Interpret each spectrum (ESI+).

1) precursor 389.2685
m/z 133.1016 = 316 C10H13+, 147.1171 = 351 C11H15+, 159.1171 = 346 C12H15+, 161.1329 = 403 C12H17+, 169.0863 = 327, 179.1067 = 378 C11H15O2+, 255.2106 = 363, 353.2476 = 981 C24H33O2+ (2 H2O lost), 371.2584 = 1000 C24H35O3+ (H2O lost), 389.2741 = 520 precursor.
ID: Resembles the [M+H]+ spectrum of 9-acetyl-17-hydroxy-10,14-dimethyl-20-oxahexacyclo[11.9.0.0<2,10>.0<4,9>.0<14, 19>.0<19,21>]docosane (CC(=O)C12CCCCC1CC1C3CC4OC45CC(O)CCC5(C)C3CCC12C, m/z 387.2894); the precursor differs by +O -CH2. (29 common, 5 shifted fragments) Formula C24H36O4, [M+H]+. The formula is firmer than the structure. Observed at 3.8 min.

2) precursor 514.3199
m/z 107.0864 = 65 C8H11+, 124.0430 = 1000 C3H10NO2S+, 180.1033 = 60, 206.0844 = 360 C8H16NO3S+, 213.1634 = 108 C16H21+, 263.2953 = 59, 319.2418 = 120 C24H31+, 337.2522 = 345, 460.2867 = 151, 496.3082 = 92.
ID: Likely formula C27H47NO6S ([M+H]+, ion C27H48NO6S+). Confidence 0.94. Observed at 4.1 min.
Candidates for C27H47NO6S [M+H]+, with the chance of each: CC(CCC(=O)NCCS(C)(=O)=O)C1CCC2C3C(O)CC4CC(O)CCC4(C)C3CC(O)C12C: 0.16; CC(CCC(=O)NCCS(C)(=O)=O)C1CCC2C3C(O)C(O)C4CC(O)CCC4(C)C3CCC12C (in silico): 0.04; other: 0.80

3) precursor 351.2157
m/z 105.0703 = 183 C8H9+, 107.0858 = 237 C8H11+, 145.1013 = 220 C11H13+, 157.1014 = 218 C12H13+, 243.1375 = 206, 251.1798 = 256 C19H23+, 269.1892 = 218, 297.1852 = 655 C20H25O2+ (3 H2O lost), 315.1962 = 249 C20H27O3+ (2 H2O lost), 351.2156 = 1000 precursor.
ID: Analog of 3-alpha-7-beta-12-keto (CC(CCC(=O)O)C1CCC2C3C(O)CC4CC(O)CCC4(C)C3CC(=O)C12C); mass difference -56.0626, -C4H8. (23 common, 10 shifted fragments) Formula C20H30O5, [M+H]+. The link is tentative. Observed at 3.7 min.

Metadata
Species: Rattus norvegicus
Acquired on: Q Exactive
This injection: latitude and longitude as deposited: 42.06 N, 87.67 W; sleep: ad libitum; material: feces; time: time point 4; treatment: prebiotic diet (GOS and polydextrose); method: C18 reverse phase, positive mode, Q Exactive; strain: Sprague Dawley; extract: methanol-water methanol-water (1:1)
Study: ONR Primary - Stool and Plasma
